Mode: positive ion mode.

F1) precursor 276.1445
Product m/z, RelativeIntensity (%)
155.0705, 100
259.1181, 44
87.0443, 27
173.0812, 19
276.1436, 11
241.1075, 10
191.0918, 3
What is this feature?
The ion is C12H22NO6+. Observed at 409 s.
Annotated peaks: 276.1436 C12H22NO6+ precursor; 259.1181 C12H19O6+; 241.1075 C12H17O5+; 173.0812 C8H13O4+; 155.0705 C8H11O3+; 87.0443 C4H7O2+

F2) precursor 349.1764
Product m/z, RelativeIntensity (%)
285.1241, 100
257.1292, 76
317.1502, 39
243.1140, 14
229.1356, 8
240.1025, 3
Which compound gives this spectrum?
Ion C18H25N2O5+, likely [M+H]+ of C18H24N2O5; structure open. Observed at 418 s.
Annotated peaks: 317.1502 C17H21N2O4+; 285.1241 C16H17N2O3+; 257.1292 C15H17N2O2+; 243.1140 C14H15N2O2+

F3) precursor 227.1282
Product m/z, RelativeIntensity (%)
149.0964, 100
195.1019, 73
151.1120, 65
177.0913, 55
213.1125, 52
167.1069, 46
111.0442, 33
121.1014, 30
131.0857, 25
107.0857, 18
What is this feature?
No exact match. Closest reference: Methyl jasmonate, CCC=CCC1C(=O)CCC1CC(=O)OC ([M+H]+ 225.1485), shifted by +1.9793 (+O -CH2). That gives C12H18O4 ([M+H]+). The scaffold is a hypothesis. Observed at 423 s.
Annotated peaks: 195.1019 C11H15O3+; 177.0913 C11H13O2+; 167.1069 C10H15O2+; 151.1120 C10H15O+; 149.0964 C10H13O+; 131.0857 C10H11+; 121.1014 C9H13+; 111.0442 C6H7O2+; 107.0857 C8H11+

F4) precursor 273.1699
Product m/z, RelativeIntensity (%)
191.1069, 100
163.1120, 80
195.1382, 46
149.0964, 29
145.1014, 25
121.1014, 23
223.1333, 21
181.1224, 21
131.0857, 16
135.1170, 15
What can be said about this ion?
Ion C14H25O5+, likely [M+H]+ of C14H24O5; structure open. Observed at 424 s.
Annotated peaks: 223.1333 C13H19O3+; 195.1382 C12H19O2+; 191.1069 C12H15O2+; 181.1224 C11H17O2+; 163.1120 C11H15O+; 149.0964 C10H13O+; 145.1014 C11H13+; 135.1170 C10H15+; 131.0857 C10H11+; 121.1014 C9H13+

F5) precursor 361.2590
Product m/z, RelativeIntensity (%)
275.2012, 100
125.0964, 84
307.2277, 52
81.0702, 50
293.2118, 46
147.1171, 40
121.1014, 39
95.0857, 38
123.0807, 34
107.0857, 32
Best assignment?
Ion C19H37O6+, likely [M+H]+ of C19H36O6; structure open. Likely class: Fatty Acyls. Observed at 426 s.
Annotated peaks: 307.2277 C19H31O3+; 293.2118 C18H29O3+; 275.2012 C18H27O2+; 147.1171 C11H15+; 125.0964 C8H13O+; 123.0807 C8H11O+; 121.1014 C9H13+; 107.0857 C8H11+; 95.0857 C7H11+; 81.0702 C6H9+

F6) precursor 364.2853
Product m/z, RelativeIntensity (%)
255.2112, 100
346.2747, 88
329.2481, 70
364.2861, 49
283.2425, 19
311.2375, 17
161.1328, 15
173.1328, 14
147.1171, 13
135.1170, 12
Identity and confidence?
The ion is C22H38NO3+. Likely class: Steroids and steroid derivatives. Observed at 428 s.
Annotated peaks: 364.2861 C22H38NO3+ precursor; 346.2747 C22H36NO2+; 329.2481 C22H33O2+; 311.2375 C22H31O+; 283.2425 C21H31+; 255.2112 C19H27+; 173.1328 C13H17+; 161.1328 C12H17+; 147.1171 C11H15+; 135.1170 C10H15+

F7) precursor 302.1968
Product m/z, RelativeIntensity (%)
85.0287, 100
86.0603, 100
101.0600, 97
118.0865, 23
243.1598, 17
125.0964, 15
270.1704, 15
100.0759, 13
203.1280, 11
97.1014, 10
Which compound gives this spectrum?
[M+H]+ of CAR 8:1;O, C15H27NO5 (rule-based lipid annotation). Observed at 431 s.
Annotated peaks: 270.1704 C14H24NO4+; 243.1598 C13H23O4+; 203.1280 C10H19O4+; 125.0964 C8H13O+; 118.0865 C5H12NO2+; 101.0600 C5H9O2+; 100.0759 C5H10NO+; 97.1014 C7H13+; 86.0603 C4H8NO+; 85.0287 C4H5O2+

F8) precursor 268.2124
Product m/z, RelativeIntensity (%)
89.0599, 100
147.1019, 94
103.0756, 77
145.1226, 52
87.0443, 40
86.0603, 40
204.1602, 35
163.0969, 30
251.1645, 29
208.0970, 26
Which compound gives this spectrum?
The ion is C12H30NO5+. Likely class: Organooxygen compounds. Observed at 433 s.
Annotated peaks: 204.1602 C10H22NO3+; 147.1019 C7H15O3+; 145.1226 C8H17O2+; 103.0756 C5H11O2+; 89.0599 C4H9O2+; 87.0443 C4H7O2+

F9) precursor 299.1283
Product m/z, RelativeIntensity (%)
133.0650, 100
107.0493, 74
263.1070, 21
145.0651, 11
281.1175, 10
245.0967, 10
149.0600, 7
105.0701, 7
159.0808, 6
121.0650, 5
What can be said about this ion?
Level 2: Enterolactone | C18H18O4 | [M+H]+ | O=C1OCC(Cc2cccc(O)c2)C1Cc1cccc(O)c1. Observed at 444 s.
Annotated peaks: 281.1175 C18H17O3+; 263.1070 C18H15O2+; 245.0967 C18H13O+; 159.0808 C11H11O+; 149.0600 C9H9O2+; 145.0651 C10H9O+; 133.0650 C9H9O+; 121.0650 C8H9O+; 107.0493 C7H7O+ from *Cc1cccc(O)c1; 105.0701 C8H9+

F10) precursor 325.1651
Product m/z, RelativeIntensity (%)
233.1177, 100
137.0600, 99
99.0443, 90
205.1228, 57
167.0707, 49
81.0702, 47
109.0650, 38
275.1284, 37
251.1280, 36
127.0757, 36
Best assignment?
Ion C17H25O6+, likely [M+H]+ of C17H24O6; structure open. Observed at 445 s.
Annotated peaks: 275.1284 C16H19O4+; 251.1280 C14H19O4+; 233.1177 C14H17O3+; 205.1228 C13H17O2+; 167.0707 C9H11O3+; 137.0600 C8H9O2+; 127.0757 C7H11O2+; 109.0650 C7H9O+; 99.0443 C5H7O2+; 81.0702 C6H9+

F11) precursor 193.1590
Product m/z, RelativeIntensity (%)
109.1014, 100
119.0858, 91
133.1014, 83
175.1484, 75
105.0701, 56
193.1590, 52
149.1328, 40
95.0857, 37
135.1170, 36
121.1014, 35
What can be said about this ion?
The ion is C13H21O+. Observed at 446 s.
Annotated peaks: 193.1590 C13H21O+ precursor; 175.1484 C13H19+; 149.1328 C11H17+; 135.1170 C10H15+; 133.1014 C10H13+; 121.1014 C9H13+; 119.0858 C9H11+; 109.1014 C8H13+; 105.0701 C8H9+; 95.0857 C7H11+

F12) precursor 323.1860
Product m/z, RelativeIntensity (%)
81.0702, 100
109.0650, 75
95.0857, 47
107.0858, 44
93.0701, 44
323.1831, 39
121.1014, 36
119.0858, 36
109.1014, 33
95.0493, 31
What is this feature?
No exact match. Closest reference: Dihydroartemisinin, CC1CCC2C(C)C(O)OC3OC4(C)CCC1C32OO4 ([M+H-H2O]+ 267.1591), shifted by +56.0262 (+C3H4O). Ion formula C18H27O5+. Treat the relationship as a lead only. Observed at 447 s.
Annotated peaks: 323.1831 C18H27O5+ precursor; 121.1014 C9H13+; 119.0858 C9H11+; 109.0650 C7H9O+; 107.0858 C8H11+; 95.0857 C7H11+; 95.0493 C6H7O+; 93.0701 C7H9+; 81.0702 C6H9+

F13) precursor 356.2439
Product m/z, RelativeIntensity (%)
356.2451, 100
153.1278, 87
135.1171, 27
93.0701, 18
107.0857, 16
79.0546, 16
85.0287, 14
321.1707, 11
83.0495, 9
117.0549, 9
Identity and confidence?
The ion is C19H34NO5+. Observed at 447 s.
Annotated peaks: 356.2451 C19H34NO5+ precursor; 153.1278 C10H17O+; 135.1171 C10H15+; 117.0549 C5H9O3+; 107.0857 C8H11+; 93.0701 C7H9+; 85.0287 C4H5O2+; 83.0495 C5H7O+; 79.0546 C6H7+

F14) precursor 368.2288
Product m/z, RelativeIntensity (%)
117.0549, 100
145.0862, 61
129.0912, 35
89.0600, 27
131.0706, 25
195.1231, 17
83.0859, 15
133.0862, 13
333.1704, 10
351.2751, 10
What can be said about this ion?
Ion C16H34NO8+, likely [M+NH4]+ of C16H30O8; structure open. Observed at 450 s.
Annotated peaks: 195.1231 C8H19O5+; 145.0862 C7H13O3+; 133.0862 C6H13O3+; 131.0706 C6H11O3+; 129.0912 C7H13O2+; 117.0549 C5H9O3+; 89.0600 C4H9O2+; 83.0859 C6H11+
Possible structures for C16H30O8 [M+NH4]+ (probability): CCOC(=O)CCOCCOCCOCCOCCC(=O)OCC (0.10); not listed (0.90)

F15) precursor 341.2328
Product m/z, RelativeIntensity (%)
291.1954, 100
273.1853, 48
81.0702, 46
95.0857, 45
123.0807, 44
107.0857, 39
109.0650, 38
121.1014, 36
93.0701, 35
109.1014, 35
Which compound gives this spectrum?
Ion C19H33O5+, likely [M+H]+ of C19H32O5; structure open. Observed at 456 s.
Annotated peaks: 291.1954 C18H27O3+; 273.1853 C18H25O2+; 123.0807 C8H11O+; 121.1014 C9H13+; 109.1014 C8H13+; 109.0650 C7H9O+; 107.0857 C8H11+; 95.0857 C7H11+; 93.0701 C7H9+; 81.0702 C6H9+

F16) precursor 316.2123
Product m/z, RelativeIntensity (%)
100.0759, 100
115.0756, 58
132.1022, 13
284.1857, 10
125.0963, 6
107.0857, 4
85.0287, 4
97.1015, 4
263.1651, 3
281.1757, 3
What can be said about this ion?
The ion is C16H30NO5+. Observed at 461 s.
Annotated peaks: 284.1857 C15H26NO4+; 132.1022 C6H14NO2+; 125.0963 C8H13O+; 115.0756 C6H11O2+; 107.0857 C8H11+; 100.0759 C5H10NO+; 85.0287 C4H5O2+

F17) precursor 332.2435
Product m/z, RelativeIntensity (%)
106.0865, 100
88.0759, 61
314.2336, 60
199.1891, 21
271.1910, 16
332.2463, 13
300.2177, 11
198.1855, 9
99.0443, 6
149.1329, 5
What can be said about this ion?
Ion C17H34NO5+, likely [M+H]+ of C17H33NO5; structure open. Observed at 464 s.
Annotated peaks: 332.2463 C17H34NO5+ precursor; 314.2336 C17H32NO4+; 300.2177 C16H30NO4+; 271.1910 C15H27O4+; 198.1855 C12H24NO+; 149.1329 C11H17+; 106.0865 C4H12NO2+; 99.0443 C5H7O2+; 88.0759 C4H10NO+
Possible structures for C17H33NO5 [M+H]+ (probability): O=C(O)CCCCCCCCCCCC(=O)OCCNCCO (in silico) (0.16); not listed (0.84)

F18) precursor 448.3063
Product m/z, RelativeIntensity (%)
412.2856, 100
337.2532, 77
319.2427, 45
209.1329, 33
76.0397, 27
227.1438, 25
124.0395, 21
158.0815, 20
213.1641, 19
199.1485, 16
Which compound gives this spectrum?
Neutral formula C26H43NO6 ([M+H-H2O]+); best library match glycocholic acid, SMILES CC(CCC(=O)NCC(=O)O)C1CCC2C3C(O)CC4CC(O)CCC4(C)C3CC(O)C12C. Belongs to Lipids and lipid-like molecules > Steroids and steroid derivatives. Observed at 464 s.
Annotated peaks: 412.2856 C26H38NO3+; 337.2532 C24H33O+; 319.2427 C24H31+; 227.1438 C16H19O+; 213.1641 C16H21+; 209.1329 C16H17+; 199.1485 C15H19+; 158.0815 C7H12NO3+ from *C(C)CCC(=O)NCC(=O)O; 76.0397 C2H6NO2+

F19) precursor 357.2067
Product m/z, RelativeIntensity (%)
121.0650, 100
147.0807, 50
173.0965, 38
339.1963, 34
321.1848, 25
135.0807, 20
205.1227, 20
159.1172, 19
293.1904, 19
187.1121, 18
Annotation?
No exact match. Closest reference: 17alpha-Ethinylestradiol-3-methylether, C#CC1(O)CCC2C3CCc4cc(OC)ccc4C3CCC21C ([M+H]+ 311.2006), shifted by +46.0055 (+CH2O2). Formula C22H28O4, [M+H]+. The link is tentative. Observed at 466 s.
Annotated peaks: 339.1963 C22H27O3+; 293.1904 C21H25O+; 205.1227 C13H17O2+; 187.1121 C13H15O+; 173.0965 C12H13O+; 159.1172 C12H15+; 147.0807 C10H11O+; 135.0807 C9H11O+; 121.0650 C8H9O+

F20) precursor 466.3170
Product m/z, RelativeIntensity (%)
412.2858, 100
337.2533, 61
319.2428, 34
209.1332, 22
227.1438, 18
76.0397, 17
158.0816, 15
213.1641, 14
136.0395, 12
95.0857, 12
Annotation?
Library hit: glycocholic acid; C26H43NO6; [M+H]+; CC(CCC(=O)NCC(=O)O)C1CCC2C3C(O)CC4CC(O)CCC4(C)C3CC(O)C12C. Class: Steroids and steroid derivatives. Observed at 468 s.
Annotated peaks: 412.2858 C26H38NO3+; 337.2533 C24H33O+; 319.2428 C24H31+; 227.1438 C16H19O+; 213.1641 C16H21+; 209.1332 C16H17+; 158.0816 C7H12NO3+ from *C(C)CCC(=O)NCC(=O)O; 95.0857 C7H11+; 76.0397 C2H6NO2+

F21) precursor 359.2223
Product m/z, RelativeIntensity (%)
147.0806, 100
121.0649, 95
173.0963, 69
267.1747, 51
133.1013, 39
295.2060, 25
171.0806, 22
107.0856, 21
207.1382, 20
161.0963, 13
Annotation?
Level 3: related to the [M+H-H2O]+ ion of prednisolone, CC12C=CC(=O)C=C1CCC1C2C(O)CC2(C)C1CCC2(O)C(=O)CO, with +CH4 (+16.0313 Da). Ion formula C22H31O4+. The scaffold is a hypothesis. Observed at 468 s.
Annotated peaks: 295.2060 C21H27O+; 267.1747 C19H23O+; 173.0963 C12H13O+; 171.0806 C12H11O+; 161.0963 C11H13O+; 147.0806 C10H11O+; 121.0649 C8H9O+; 107.0856 C8H11+

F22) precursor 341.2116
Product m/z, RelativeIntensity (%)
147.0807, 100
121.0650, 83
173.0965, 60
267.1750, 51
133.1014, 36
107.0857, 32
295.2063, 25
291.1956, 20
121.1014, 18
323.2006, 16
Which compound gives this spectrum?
The ion is C22H29O3+. Likely class: Steroids and steroid derivatives. Observed at 469 s.
Annotated peaks: 323.2006 C22H27O2+; 295.2063 C21H27O+; 291.1956 C18H27O3+; 267.1750 C19H23O+; 173.0965 C12H13O+; 147.0807 C10H11O+; 133.1014 C10H13+; 121.1014 C9H13+; 121.0650 C8H9O+; 107.0857 C8H11+

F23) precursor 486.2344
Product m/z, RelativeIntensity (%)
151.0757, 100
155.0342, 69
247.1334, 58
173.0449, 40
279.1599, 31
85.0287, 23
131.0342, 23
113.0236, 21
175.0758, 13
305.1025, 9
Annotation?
Ion C23H36NO10+, likely [M+NH4]+ of C23H32O10; structure open. Likely class: Organooxygen compounds. Observed at 473 s.
Annotated peaks: 279.1599 C16H23O4+; 247.1334 C15H19O3+; 175.0758 C11H11O2+; 173.0449 C7H9O5+; 155.0342 C7H7O4+; 151.0757 C9H11O2+; 131.0342 C5H7O4+; 113.0236 C5H5O3+; 85.0287 C4H5O2+
Possible structures for C23H32O10 [M+NH4]+ (probability): COC(=O)CCC1(C)CCc2cc(OC3OC(C(=O)OC)C(O)C(O)C3O)c(C)c(C)c2O1 (in silico) (0.10); not listed (0.90)

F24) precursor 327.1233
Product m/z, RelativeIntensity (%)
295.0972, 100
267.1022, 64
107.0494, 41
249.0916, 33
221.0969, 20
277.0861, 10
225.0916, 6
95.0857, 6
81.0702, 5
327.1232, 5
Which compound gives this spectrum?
The ion is C19H19O5+. Observed at 479 s.
Annotated peaks: 327.1232 C19H19O5+ precursor; 295.0972 C18H15O4+; 277.0861 C18H13O3+; 267.1022 C17H15O3+; 249.0916 C17H13O2+; 225.0916 C15H13O2+; 221.0969 C16H13O+; 107.0494 C7H7O+; 95.0857 C7H11+; 81.0702 C6H9+

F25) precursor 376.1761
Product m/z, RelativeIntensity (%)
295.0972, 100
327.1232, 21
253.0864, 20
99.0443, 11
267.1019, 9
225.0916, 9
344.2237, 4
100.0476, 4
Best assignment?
Ion C20H26NO6+, likely [M+NH4]+ of C20H22O6; structure open. Observed at 484 s.
Annotated peaks: 327.1232 C19H19O5+; 295.0972 C18H15O4+; 267.1019 C17H15O3+; 225.0916 C15H13O2+; 99.0443 C5H7O2+

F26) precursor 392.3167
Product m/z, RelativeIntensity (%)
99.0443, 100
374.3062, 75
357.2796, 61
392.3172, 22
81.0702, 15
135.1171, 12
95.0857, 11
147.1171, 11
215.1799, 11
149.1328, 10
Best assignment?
The ion is C24H42NO3+. Likely class: Steroids and steroid derivatives. Observed at 486 s.
Annotated peaks: 392.3172 C24H42NO3+ precursor; 374.3062 C24H40NO2+; 357.2796 C24H37O2+; 215.1799 C16H23+; 149.1328 C11H17+; 147.1171 C11H15+; 135.1171 C10H15+; 99.0443 C5H7O2+; 95.0857 C7H11+; 81.0702 C6H9+

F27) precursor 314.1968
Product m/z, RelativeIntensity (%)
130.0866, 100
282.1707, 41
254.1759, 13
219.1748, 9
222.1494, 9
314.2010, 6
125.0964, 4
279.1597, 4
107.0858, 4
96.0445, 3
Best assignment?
The ion is C16H28NO5+. Observed at 487 s.
Annotated peaks: 282.1707 C15H24NO4+; 254.1759 C14H24NO3+; 222.1494 C13H20NO2+; 219.1748 C15H23O+; 130.0866 C6H12NO2+; 125.0964 C8H13O+

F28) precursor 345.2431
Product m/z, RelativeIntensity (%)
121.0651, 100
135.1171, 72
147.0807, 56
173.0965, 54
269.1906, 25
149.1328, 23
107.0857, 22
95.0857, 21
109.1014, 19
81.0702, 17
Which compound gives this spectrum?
The ion is C22H33O3+. Likely class: Steroids and steroid derivatives. Observed at 492 s.
Annotated peaks: 269.1906 C19H25O+; 173.0965 C12H13O+; 149.1328 C11H17+; 147.0807 C10H11O+; 135.1171 C10H15+; 121.0651 C8H9O+; 109.1014 C8H13+; 107.0857 C8H11+; 95.0857 C7H11+; 81.0702 C6H9+

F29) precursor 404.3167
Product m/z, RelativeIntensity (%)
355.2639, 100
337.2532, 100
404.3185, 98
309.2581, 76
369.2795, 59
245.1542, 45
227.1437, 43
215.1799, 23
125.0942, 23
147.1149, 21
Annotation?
The ion is C25H42NO3+. Likely class: Steroids and steroid derivatives. Observed at 493 s.
Annotated peaks: 404.3185 C25H42NO3+ precursor; 369.2795 C25H37O2+; 355.2639 C24H35O2+; 337.2532 C24H33O+; 309.2581 C23H33+; 245.1542 C16H21O2+; 215.1799 C16H23+

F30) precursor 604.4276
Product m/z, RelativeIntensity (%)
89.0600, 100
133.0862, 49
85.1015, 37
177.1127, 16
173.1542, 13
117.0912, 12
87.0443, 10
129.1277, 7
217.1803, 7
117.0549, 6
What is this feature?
Ion C28H62NO12+, likely [M+NH4]+ of C28H58O12; structure open. Likely class: Organooxygen compounds. Observed at 498 s.
Annotated peaks: 217.1803 C12H25O3+; 177.1127 C8H17O4+; 173.1542 C10H21O2+; 133.0862 C6H13O3+; 129.1277 C8H17O+; 117.0912 C6H13O2+; 117.0549 C5H9O3+; 89.0600 C4H9O2+; 87.0443 C4H7O2+; 85.1015 C6H13+
Possible structures for C28H58O12 [M+NH4]+ (probability): CCCCCCOCCOCCOCCOCCOCCOCCOCCOCCOCCOCCOCCO (0.49); CCC(C)CCOCCOCCOCCOCCOCCOCCOCCOCCOCCOCCOCCO (in silico) (0.04); not listed (0.47)

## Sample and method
Source given for the study: environmental samples
Instrument: Q Exactive
Study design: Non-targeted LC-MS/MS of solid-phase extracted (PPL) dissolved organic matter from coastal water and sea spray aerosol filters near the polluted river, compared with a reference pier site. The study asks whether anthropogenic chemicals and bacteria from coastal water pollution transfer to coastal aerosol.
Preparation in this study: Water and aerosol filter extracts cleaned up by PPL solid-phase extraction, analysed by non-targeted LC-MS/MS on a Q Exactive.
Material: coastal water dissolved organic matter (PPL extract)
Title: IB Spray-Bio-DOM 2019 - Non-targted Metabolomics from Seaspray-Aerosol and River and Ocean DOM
